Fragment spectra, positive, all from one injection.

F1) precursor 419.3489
+++, > 30 %: [107.050 [C7H7O+], 57.070 [C4H9+]]
++, 5–30 %: [85.100 [C6H13+], 95.085 [C7H11+], 59.060, 149.059 [C9H9O2+], 149.022, 217.926, 192.082, 85.085, 223.142, 150.028, 71.101, 158.960]
Call: Composition C27H47O3+; not identified further. Confidence 0.91. Retention 24.9 min.
Structure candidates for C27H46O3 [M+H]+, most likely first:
octadecyl 3-(4-hydroxyphenyl)propanoate, CCCCCCCCCCCCCCCCCCOC(=O)CCc1ccc(O)cc1, p=0.19
nonadecyl 2-(4-hydroxyphenyl)acetate, CCCCCCCCCCCCCCCCCCCOC(=O)Cc1ccc(O)cc1, p=0.13
3-(4-hydroxyphenyl)propyl octadecanoate, CCCCCCCCCCCCCCCCCC(=O)OCCCc1ccc(O)cc1, p=0.06
3-(4-octadecoxyphenyl)propanoic acid, CCCCCCCCCCCCCCCCCCOc1ccc(CCC(=O)O)cc1, p=0.06
none of these, p=0.56

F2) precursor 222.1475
+++, > 30 %: [91.054 [C7H7+ (loss of C6H13NO2)]]
++, 5–30 %: [149.022, 92.058, 123.080 [C8H11O+ (loss of C5H9NO)], 222.151, 137.069, 104.049 [C7H6N+ (loss of C6H14O2)], 93.074, 45.032, 65.043, 145.090, 86.097 [C5H12N+ (loss of C8H8O2)], 90.890, 87.044 [C4H7O2+ (loss of C9H13N)]]
Call: Composition C13H20NO2+; not identified further. Confidence 0.92. Retention 25.2 min.

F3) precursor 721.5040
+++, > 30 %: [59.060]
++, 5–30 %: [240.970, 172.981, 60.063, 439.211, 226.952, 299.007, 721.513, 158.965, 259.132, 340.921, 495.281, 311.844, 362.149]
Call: No annotation. Retention 25.2 min.

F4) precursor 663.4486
+++, > 30 %: [495.264 [C30H40O4P+ (loss of C12H24)], 439.205 [C26H32O4P+], 663.444]
++, 5–30 %: [496.274 [C30H41O4P+•], 384.150 [C22H25O4P+•], 607.386 [C38H56O4P+ (loss of C4H8)], 225.112, 57.071 [C4H9+], 551.329 [C34H48O4P+ (loss of C8H16)], 287.195, 123.079, 241.059, 234.192, 449.233]
Call: C42H64O4P+; most likely C42H63O4P as [M+H]+. No structure assigned. Likely class: Organic phosphoric acids and derivatives. Confidence 0.90. Retention 25.3 min.
Structure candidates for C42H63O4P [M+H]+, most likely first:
Tris(2,4-di-tert-butylphenyl)phosphate, CC(C)(C)c1ccc(OP(=O)(Oc2ccc(C(C)(C)C)cc2C(C)(C)C)Oc2ccc(C(C)(C)C)cc2C(C)(C)C)c(C(C)(C)C)c1, p=0.36
tris(2,6-ditert-butylphenyl) phosphate, CC(C)(C)c1cccc(C(C)(C)C)c1OP(=O)(Oc1c(C(C)(C)C)cccc1C(C)(C)C)Oc1c(C(C)(C)C)cccc1C(C)(C)C, p=0.12
tris(2,3-ditert-butylphenyl) phosphate, CC(C)(C)c1cccc(OP(=O)(Oc2cccc(C(C)(C)C)c2C(C)(C)C)Oc2cccc(C(C)(C)C)c2C(C)(C)C)c1C(C)(C)C, p=0.06
tris(2,5-ditert-butylphenyl) phosphate, CC(C)(C)c1ccc(C(C)(C)C)c(OP(=O)(Oc2cc(C(C)(C)C)ccc2C(C)(C)C)Oc2cc(C(C)(C)C)ccc2C(C)(C)C)c1, p=0.06
none of these, p=0.40

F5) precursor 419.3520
+++, > 30 %: [107.049 [C7H7O+]]
++, 5–30 %: [149.057, 71.085 [C5H11+], 121.065 [C8H9O+], 149.022, 59.061, 80.948, 108.050, 91.056, 57.070 [C4H9+], 85.111, 108.066, 167.069 [C9H11O3+], 151.081]
Call: C27H47O3+; most likely C27H46O3 as [M+H]+. No structure assigned. Confidence 0.95. Retention 25.5 min.
Structure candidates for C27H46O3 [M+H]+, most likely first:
octadecyl 3-(4-hydroxyphenyl)propanoate, CCCCCCCCCCCCCCCCCCOC(=O)CCc1ccc(O)cc1, p=0.34
3-(4-octadecoxyphenyl)propanoic acid, CCCCCCCCCCCCCCCCCCOc1ccc(CCC(=O)O)cc1, p=0.04
none of these, p=0.62

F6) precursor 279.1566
+++, > 30 %: [149.023 [C8H5O3+ (loss of C8H18O)]]
++, 5–30 %: [57.069 [C4H9+], 121.028 [C7H5O2+ (loss of C9H18O2)], 205.027, 168.059, 149.098, 171.040, 185.099, 147.116 [C11H15+ (loss of C5H8O4)], 77.037 [C6H5+], 145.103, 217.120, 147.046, 123.113]
Call: C16H23O4+; most likely C16H22O4 as [M+H]+. No structure assigned. Likely class: Benzene and substituted derivatives. Confidence 0.91. Retention 25.6 min.
Structure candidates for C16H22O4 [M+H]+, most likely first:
Dibutyl phthalate, CCCCOC(=O)c1ccccc1C(=O)OCCCC, p=0.29
Diisobutyl phthalate, CC(C)COC(=O)c1ccccc1C(=O)OCC(C)C, p=0.06
Octyl hydrogen phthalate, CCCCCCCCOC(=O)c1ccccc1C(=O)O, p=0.05
Butyl isobutyl phthalate, CCCCOC(=O)c1ccccc1C(=O)OCC(C)C, p=0.04
none of these, p=0.56

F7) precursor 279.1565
+++, > 30 %: [149.023 [C8H5O3+ (loss of C8H18O)]]
++, 5–30 %: [93.032, 57.071, 121.039, 121.029 [C7H5O2+ (loss of C9H18O2)], 203.144 [C14H19O+ (loss of C2H4O3)], 69.079, 105.066, 122.041, 113.014, 99.027, 116.025, 183.172, 217.153]
Call: C16H23O4+; most likely C16H22O4 as [M+H]+. No structure assigned. Confidence 0.95. Retention 25.7 min.
Structure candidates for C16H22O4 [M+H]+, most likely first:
Dibutyl phthalate, CCCCOC(=O)c1ccccc1C(=O)OCCCC, p=0.21
Diisobutyl phthalate, CC(C)COC(=O)c1ccccc1C(=O)OCC(C)C, p=0.10
Octyl hydrogen phthalate, CCCCCCCCOC(=O)c1ccccc1C(=O)O, p=0.09
Butyl isobutyl phthalate, CCCCOC(=O)c1ccccc1C(=O)OCC(C)C, p=0.05
2-Methyl butyl propyl phthalate, CCCOC(=O)c1ccccc1C(=O)OCC(C)CC, p=0.05
none of these, p=0.50

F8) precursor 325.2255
+++, > 30 %: [91.054 [C7H7+], 86.096 [C5H12N+], 233.165 [C14H21N2O+ (loss of C7H8)]]
++, 5–30 %: [98.984, 84.081 [C5H10N+], 116.994, 92.056, 104.994, 55.055 [C4H7+], 234.171, 174.991, 148.108]
+, ≤ 5 %: [117.068, 187.031]
Call: Denatonium, CC[N+](CC)(CC(=O)Nc1c(C)cccc1C)Cc1ccccc1 or a close isomer (C21H29N2O, [M]+). Confidence 0.91. Retention 25.7 min.
Structure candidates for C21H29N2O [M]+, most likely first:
Denatonium, CC[N+](CC)(CC(=O)Nc1c(C)cccc1C)Cc1ccccc1, p=0.43
none of these, p=0.57

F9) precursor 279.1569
+++, > 30 %: [149.024 [C8H5O3+ (loss of C8H18O)], 57.070 [C4H9+]]
++, 5–30 %: [201.047, 169.082, 121.032, 45.034 [C2H5O+], 149.134, 91.055 [C7H7+ (loss of C9H16O4)], 80.946, 109.100 [C8H13+ (loss of C8H10O4)], 95.018, 85.076, 77.006, 115.055 [C9H7+ (loss of C7H16O4)]]
Call: C16H23O4+; most likely C16H22O4 as [M+H]+. No structure assigned. Likely class: Benzene and substituted derivatives. Confidence 0.92. Retention 25.7 min.
Structure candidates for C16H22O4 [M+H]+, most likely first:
Dibutyl phthalate, CCCCOC(=O)c1ccccc1C(=O)OCCCC, p=0.29
Diisobutyl phthalate, CC(C)COC(=O)c1ccccc1C(=O)OCC(C)C, p=0.15
O=C1CCC2(CC1)OOC1(O2)C2CC3CC(C2)CC1C3, p=0.07
Butyl isobutyl phthalate, CCCCOC(=O)c1ccccc1C(=O)OCC(C)C, p=0.03
Octyl hydrogen phthalate, CCCCCCCCOC(=O)c1ccccc1C(=O)O, p=0.03
none of these, p=0.43

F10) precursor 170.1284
+++, > 30 %: [111.092 [C6H11N2+ (loss of C2H5NO)], 70.064 [C4H8N+ (loss of C4H8N2O)]]
++, 5–30 %: [68.049 [C4H6N+ (loss of C4H10N2O)], 112.093, 45.033 [C2H5O+ (loss of C6H11N3)], 113.058, 109.064 [C7H9O+ (loss of CH7N3)], 137.021, 109.028, 69.070 [C5H9+ (loss of C3H7N3O)], 72.045 [C3H6NO+ (loss of C5H10N2)], 85.075 [C4H9N2+ (loss of C4H7NO)], 58.028 [C2H4NO+ (loss of C6H12N2)], 109.081]
Call: Composition C8H16N3O+; not identified further. Confidence 0.92. Retention 25.8 min.

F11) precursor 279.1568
+++, > 30 %: [149.023 [C8H5O3+ (loss of C8H18O)]]
++, 5–30 %: [103.020, 45.035 [C2H5O+], 201.051, 121.029 [C7H5O2+ (loss of C9H18O2)], 58.074, 90.976, 108.082, 148.974, 119.085 [C9H11+ (loss of C7H12O4)], 199.065, 77.037, 135.079 [C9H11O+ (loss of C7H12O3)], 262.126]
Call: C16H23O4+; most likely C16H22O4 as [M+H]+. No structure assigned. Likely class: Benzene and substituted derivatives. Confidence 0.97. Retention 25.8 min.
Structure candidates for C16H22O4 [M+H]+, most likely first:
Diisobutyl phthalate, CC(C)COC(=O)c1ccccc1C(=O)OCC(C)C, p=0.07
Octyl hydrogen phthalate, CCCCCCCCOC(=O)c1ccccc1C(=O)O, p=0.04
Dibutyl phthalate, CCCCOC(=O)c1ccccc1C(=O)OCCCC, p=0.03
none of these, p=0.86

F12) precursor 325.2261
+++, > 30 %: [91.054 [C7H7+], 86.096 [C5H12N+], 233.164 [C14H21N2O+ (loss of C7H8)]]
++, 5–30 %: [98.985, 325.227 [C21H29N2O+ precursor], 84.080 [C5H10N+], 58.084, 87.099, 59.062, 161.132 [C12H17+ (loss of C9H12N2O)], 95.017]
+, ≤ 5 %: [309.182, 234.171, 46.068]
Call: Denatonium, CC[N+](CC)(CC(=O)Nc1c(C)cccc1C)Cc1ccccc1 or a close isomer (C21H29N2O, [M]+). Likely class: Carboxylic acids and derivatives. Confidence 0.92. Retention 26.0 min.
Structure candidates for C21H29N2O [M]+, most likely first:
Denatonium, CC[N+](CC)(CC(=O)Nc1c(C)cccc1C)Cc1ccccc1, p=0.43
none of these, p=0.57

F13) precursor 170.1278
+++, > 30 %: [111.091 [C6H11N2+ (loss of C2H5NO)], 70.064 [C4H8N+ (loss of C4H8N2O)]]
++, 5–30 %: [68.050 [C4H6N+ (loss of C4H10N2O)], 71.061 [C3H7N2+ (loss of C5H9NO)], 112.096, 85.064 [C5H9O+ (loss of C3H7N3)], 114.948, 53.032, 125.097, 78.984, 123.082, 101.074, 109.076 [C6H9N2+ (loss of C2H7NO)], 82.076]
Call: C8H16N3O+; most likely C8H15N3O as [M+H]+. No structure assigned. Confidence 0.94. Retention 26.0 min.

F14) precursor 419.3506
+++, > 30 %: [107.049 [C7H7O+], 149.027]
++, 5–30 %: [71.085 [C5H11+], 80.948, 216.920, 59.061, 167.070 [C9H11O3+], 149.059 [C9H9O2+], 226.953, 57.071 [C4H9+], 90.975, 193.194 [C14H25+], 113.059 [C6H9O2+], 85.101 [C6H13+]]
Call: C27H47O3+; most likely C27H46O3 as [M+H]+. No structure assigned. Confidence 0.96. Retention 26.1 min.
Structure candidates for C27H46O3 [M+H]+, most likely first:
octadecyl 3-(4-hydroxyphenyl)propanoate, CCCCCCCCCCCCCCCCCCOC(=O)CCc1ccc(O)cc1, p=0.34
3-(4-octadecoxyphenyl)propanoic acid, CCCCCCCCCCCCCCCCCCOc1ccc(CCC(=O)O)cc1, p=0.04
none of these, p=0.62

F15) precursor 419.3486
+++, > 30 %: [107.049 [C7H7O+], 149.059 [C9H9O2+]]
++, 5–30 %: [226.951, 71.086 [C5H11+], 149.024, 59.061, 127.147 [C9H19+], 216.923, 127.169, 85.102 [C6H13+], 122.066, 121.065 [C8H9O+], 151.074, 57.070 [C4H9+]]
Call: C27H47O3+; most likely C27H46O3 as [M+H]+. No structure assigned. Confidence 0.94. Retention 26.1 min.
Structure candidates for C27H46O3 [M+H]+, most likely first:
octadecyl 3-(4-hydroxyphenyl)propanoate, CCCCCCCCCCCCCCCCCCOC(=O)CCc1ccc(O)cc1, p=0.34
3-(4-octadecoxyphenyl)propanoic acid, CCCCCCCCCCCCCCCCCCOc1ccc(CCC(=O)O)cc1, p=0.04
none of these, p=0.62

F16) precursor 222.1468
+++, > 30 %: [91.054 [C7H7+ (loss of C6H13NO2)]]
++, 5–30 %: [86.097 [C5H12N+ (loss of C8H8O2)], 129.101, 90.994, 149.026, 205.138, 115.002, 136.067, 94.063, 93.070 [C7H9+ (loss of C6H11NO2)], 123.080 [C8H11O+ (loss of C5H9NO)], 204.138 [C13H18NO+ (loss of H2O)], 130.085 [C6H12NO2+ (loss of C7H8)], 161.072]
Call: Composition C13H20NO2+; not identified further. Confidence 0.96. Retention 26.5 min.

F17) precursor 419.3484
+++, > 30 %: [107.049 [C7H7O+]]
++, 5–30 %: [85.102 [C6H13+], 149.061 [C9H9O2+], 167.070 [C9H11O3+], 85.118, 71.085 [C5H11+], 109.097, 149.021, 150.027, 57.070 [C4H9+], 89.057, 314.109, 108.053, 226.951]
Call: Composition C27H47O3+; not identified further. Confidence 0.97. Retention 26.6 min.
Structure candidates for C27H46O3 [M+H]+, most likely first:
octadecyl 3-(4-hydroxyphenyl)propanoate, CCCCCCCCCCCCCCCCCCOC(=O)CCc1ccc(O)cc1, p=0.14
CC(C)(C)CCCCCCOC(=O)CCc1cc(C(C)(C)C)c(O)c(C(C)(C)C)c1, p=0.05
none of these, p=0.81

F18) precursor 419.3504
+++, > 30 %: [107.049 [C7H7O+]]
++, 5–30 %: [149.058 [C9H9O2+], 149.023, 90.977, 158.963, 121.066 [C8H9O+], 117.029, 57.071 [C4H9+], 132.985, 226.943, 71.086 [C5H11+], 97.030, 167.067, 233.149]
Call: C27H47O3+; most likely C27H46O3 as [M+H]+. No structure assigned. Confidence 0.95. Retention 26.7 min.
Structure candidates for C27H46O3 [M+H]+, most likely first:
octadecyl 3-(4-hydroxyphenyl)propanoate, CCCCCCCCCCCCCCCCCCOC(=O)CCc1ccc(O)cc1, p=0.34
3-(4-octadecoxyphenyl)propanoic acid, CCCCCCCCCCCCCCCCCCOc1ccc(CCC(=O)O)cc1, p=0.04
none of these, p=0.62

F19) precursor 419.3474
+++, > 30 %: [107.049 [C7H7O+], 149.024]
++, 5–30 %: [149.060 [C9H9O2+], 85.101 [C6H13+], 71.085 [C5H11+], 57.069 [C4H9+], 59.060, 216.921, 182.088, 123.081 [C8H11O+], 150.065, 106.863, 149.079, 320.998]
Call: C27H47O3+; most likely C27H46O3 as [M+H]+. No structure assigned. Confidence 0.94. Retention 27.0 min.
Structure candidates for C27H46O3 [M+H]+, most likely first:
octadecyl 3-(4-hydroxyphenyl)propanoate, CCCCCCCCCCCCCCCCCCOC(=O)CCc1ccc(O)cc1, p=0.34
3-(4-octadecoxyphenyl)propanoic acid, CCCCCCCCCCCCCCCCCCOc1ccc(CCC(=O)O)cc1, p=0.04
none of these, p=0.62

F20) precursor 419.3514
+++, > 30 %: [107.049 [C7H7O+], 149.022]
++, 5–30 %: [149.058 [C9H9O2+], 103.055 [C8H7+], 90.976, 99.117 [C7H15+], 121.065 [C8H9O+], 131.081, 125.096 [C8H13O+], 77.039 [C6H5+], 85.109, 57.069 [C4H9+], 69.032 [C4H5O+], 226.949]
Call: C27H47O3+; most likely C27H46O3 as [M+H]+. No structure assigned. Confidence 0.92. Retention 27.0 min.
Structure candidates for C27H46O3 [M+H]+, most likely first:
octadecyl 3-(4-hydroxyphenyl)propanoate, CCCCCCCCCCCCCCCCCCOC(=O)CCc1ccc(O)cc1, p=0.33
3-(4-octadecoxyphenyl)propanoic acid, CCCCCCCCCCCCCCCCCCOc1ccc(CCC(=O)O)cc1, p=0.04
none of these, p=0.63

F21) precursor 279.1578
+++, > 30 %: [149.023 [C8H5O3+ (loss of C8H18O)]]
++, 5–30 %: [57.071 [C4H9+], 90.976, 69.081, 95.084 [C7H11+ (loss of C9H12O4)], 77.039 [C6H5+], 121.027 [C7H5O2+ (loss of C9H18O2)], 196.066, 171.134, 201.055, 228.164, 125.060 [C7H9O2+ (loss of C9H14O2)], 227.183, 219.060]
Call: C16H23O4+; most likely C16H22O4 as [M+H]+. No structure assigned. Confidence 0.93. Retention 27.2 min.
Structure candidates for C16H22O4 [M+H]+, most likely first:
Dibutyl phthalate, CCCCOC(=O)c1ccccc1C(=O)OCCCC, p=0.26
O=C1CCC2(CC1)OOC1(O2)C2CC3CC(C2)CC1C3, p=0.07
Diisobutyl phthalate, CC(C)COC(=O)c1ccccc1C(=O)OCC(C)C, p=0.06
none of these, p=0.61

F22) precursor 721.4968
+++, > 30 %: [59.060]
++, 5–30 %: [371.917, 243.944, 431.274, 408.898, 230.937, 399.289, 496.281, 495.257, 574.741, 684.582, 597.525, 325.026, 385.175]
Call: Unassigned. Retention 27.2 min.

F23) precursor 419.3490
+++, > 30 %: [107.048 [C7H7O+], 149.059 [C9H9O2+]]
++, 5–30 %: [71.084 [C5H11+], 149.023, 85.099, 57.070 [C4H9+], 167.070 [C9H11O3+], 226.951, 90.978, 271.089, 216.919, 59.058, 127.147 [C9H19+], 111.087]
Call: C27H47O3+; most likely C27H46O3 as [M+H]+. No structure assigned. Confidence 0.97. Retention 27.2 min.
Structure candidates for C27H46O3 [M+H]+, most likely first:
octadecyl 3-(4-hydroxyphenyl)propanoate, CCCCCCCCCCCCCCCCCCOC(=O)CCc1ccc(O)cc1, p=0.34
3-(4-octadecoxyphenyl)propanoic acid, CCCCCCCCCCCCCCCCCCOc1ccc(CCC(=O)O)cc1, p=0.04
none of these, p=0.62

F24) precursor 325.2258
+++, > 30 %: [91.054 [C7H7+], 86.096 [C5H12N+], 233.166 [C14H21N2O+ (loss of C7H8)]]
++, 5–30 %: [325.226 [C21H29N2O+ precursor], 98.984, 84.080 [C5H10N+], 83.086 [C6H11+], 77.038 [C6H5+], 268.123, 152.061, 109.066 [C7H9O+], 92.058, 139.017, 86.073]
Call: Denatonium, CC[N+](CC)(CC(=O)Nc1c(C)cccc1C)Cc1ccccc1 or a close isomer (C21H29N2O, [M]+). Confidence 0.92. Retention 27.3 min.
Structure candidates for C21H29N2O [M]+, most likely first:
Denatonium, CC[N+](CC)(CC(=O)Nc1c(C)cccc1C)Cc1ccccc1, p=0.43
none of these, p=0.57

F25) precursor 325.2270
+++, > 30 %: [91.054 [C7H7+], 86.096 [C5H12N+]]
++, 5–30 %: [233.164 [C14H21N2O+ (loss of C7H8)], 84.081 [C5H10N+], 98.984, 81.070, 234.164, 325.229 [C21H29N2O+ precursor], 174.992, 69.084, 61.008, 161.094, 80.971, 91.075]
Call: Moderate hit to Denatonium, CC[N+](CC)(CC(=O)Nc1c(C)cccc1C)Cc1ccccc1; C21H29N2O as [M]+. The formula is firmer than the structure. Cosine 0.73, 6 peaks. Retention 27.5 min.

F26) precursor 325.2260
+++, > 30 %: [86.096 [C5H12N+], 91.054 [C7H7+], 233.165 [C14H21N2O+ (loss of C7H8)], 98.982]
++, 5–30 %: [325.227 [C21H29N2O+ precursor], 56.050 [C3H6N+], 92.058, 84.081 [C5H10N+], 87.098, 102.091, 59.070, 133.075, 77.006, 91.075]
Call: Formula C21H29N2O, ion [M]+. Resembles Denatonium (CC[N+](CC)(CC(=O)Nc1c(C)cccc1C)Cc1ccccc1) but not peak for peak; possibly an isomer. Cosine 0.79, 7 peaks. Retention 27.5 min.

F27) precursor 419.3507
+++, > 30 %: [107.049 [C7H7O+], 57.070 [C4H9+]]
++, 5–30 %: [149.059 [C9H9O2+], 90.975, 80.947, 71.086 [C5H11+], 340.257, 100.111, 196.124, 150.062, 206.050, 89.062, 220.123, 107.072]
Call: C27H47O3+; most likely C27H46O3 as [M+H]+. No structure assigned. Likely class: Fatty Acyls. Confidence 0.94. Retention 27.5 min.
Structure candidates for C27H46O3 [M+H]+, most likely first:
octadecyl 3-(4-hydroxyphenyl)propanoate, CCCCCCCCCCCCCCCCCCOC(=O)CCc1ccc(O)cc1, p=0.23
none of these, p=0.77

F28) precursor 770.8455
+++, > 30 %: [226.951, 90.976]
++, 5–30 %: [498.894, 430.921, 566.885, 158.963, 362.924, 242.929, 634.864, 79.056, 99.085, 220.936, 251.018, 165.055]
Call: No confident match or formula. Retention 27.6 min.

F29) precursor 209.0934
+++, > 30 %: [72.045 [C3H6NO+ (loss of C4H11NO2S)], 78.985 [CH3O2S+ (loss of C6H14N2O)], 96.994 [CH5O3S+ (loss of C6H12N2)], 120.046 [C4H10NOS+ (loss of C3H7NO2)]]
++, 5–30 %: [164.073 [C6H14NO2S+ (loss of CH3NO)], 146.066, 192.069 [C7H14NO3S+ (loss of NH3)], 121.052, 191.086 [C7H15N2O2S+ (loss of H2O)], 138.058 [C4H12NO2S+ (loss of C3H5NO)], 193.074, 120.020, 93.070 [C7H9+ (loss of H8N2O3S)], 45.052]
Call: C7H17N2O3S+; most likely C7H16N2O3S as [M+H]+. No structure assigned. Confidence 0.93. Retention 27.6 min.

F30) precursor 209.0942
+++, > 30 %: [72.044 [C3H6NO+ (loss of C4H11NO2S)], 78.984 [CH3O2S+ (loss of C6H14N2O)], 120.048 [C4H10NOS+ (loss of C3H7NO2)]]
++, 5–30 %: [191.085 [C7H15N2O2S+ (loss of H2O)], 164.073 [C6H14NO2S+ (loss of CH3NO)], 96.995 [CH5O3S+ (loss of C6H12N2)], 115.005, 209.094 [C7H17N2O3S+ precursor], 173.071, 87.042, 149.058, 62.989 [CH3OS+ (loss of C6H14N2O2)], 138.057 [C4H12NO2S+ (loss of C3H5NO)], 79.053 [C6H7+ (loss of CH10N2O3S)]]
Call: C7H17N2O3S+; most likely C7H16N2O3S as [M+H]+. No structure assigned. Confidence 0.91. Retention 27.6 min.

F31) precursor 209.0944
+++, > 30 %: [72.044 [C3H6NO+ (loss of C4H11NO2S)], 78.984 [CH3O2S+ (loss of C6H14N2O)], 120.048 [C4H10NOS+ (loss of C3H7NO2)]]
++, 5–30 %: [192.069 [C7H14NO3S+ (loss of NH3)], 96.995 [CH5O3S+ (loss of C6H12N2)], 115.007, 164.074 [C6H14NO2S+ (loss of CH3NO)], 146.063 [C6H12NOS+ (loss of CH5NO2)], 173.074 [C7H13N2OS+ (loss of 2 H2O)], 138.057 [C4H12NO2S+ (loss of C3H5NO)], 147.077 [C5H11N2O3+ (loss of C2H6S)], 78.924]
+, ≤ 5 %: [166.203, 78.999]
Call: C7H17N2O3S+; most likely C7H16N2O3S as [M+H]+. No structure assigned. Confidence 0.94. Retention 27.7 min.

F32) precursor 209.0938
+++, > 30 %: [72.044 [C3H6NO+ (loss of C4H11NO2S)], 120.047 [C4H10NOS+ (loss of C3H7NO2)], 96.995 [CH5O3S+ (loss of C6H12N2)]]
++, 5–30 %: [78.985 [CH3O2S+ (loss of C6H14N2O)], 192.068 [C7H14NO3S+ (loss of NH3)], 146.063 [C6H12NOS+ (loss of CH5NO2)], 115.006, 164.074 [C6H14NO2S+ (loss of CH3NO)], 173.075, 121.049, 138.058 [C4H12NO2S+ (loss of C3H5NO)], 96.012]
+, ≤ 5 %: [150.019, 102.035]
Call: C7H17N2O3S+; most likely C7H16N2O3S as [M+H]+. No structure assigned. Confidence 0.95. Retention 27.7 min.

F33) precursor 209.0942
+++, > 30 %: [72.045 [C3H6NO+ (loss of C4H11NO2S)], 78.984 [CH3O2S+ (loss of C6H14N2O)], 120.047 [C4H10NOS+ (loss of C3H7NO2)]]
++, 5–30 %: [192.068 [C7H14NO3S+ (loss of NH3)], 96.995 [CH5O3S+ (loss of C6H12N2)], 173.075 [C7H13N2OS+ (loss of 2 H2O)], 138.058 [C4H12NO2S+ (loss of C3H5NO)], 209.098, 164.074 [C6H14NO2S+ (loss of CH3NO)], 115.005]
+, ≤ 5 %: [146.063 [C6H12NOS+ (loss of CH5NO2)], 191.085 [C7H15N2O2S+ (loss of H2O)], 79.984, 121.030]
Call: C7H17N2O3S+; most likely C7H16N2O3S as [M+H]+. No structure assigned. Confidence 0.94. Retention 27.7 min.

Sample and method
Species: Nepenthes x ventrata
MS platform: Bruker Daltonics maXis series
Run details: material: leaf blade; extract: non-polar (MTBE); time: 0 h; treatment: untreated (no prey); method: diluted 1:10 injection, positive mode
Data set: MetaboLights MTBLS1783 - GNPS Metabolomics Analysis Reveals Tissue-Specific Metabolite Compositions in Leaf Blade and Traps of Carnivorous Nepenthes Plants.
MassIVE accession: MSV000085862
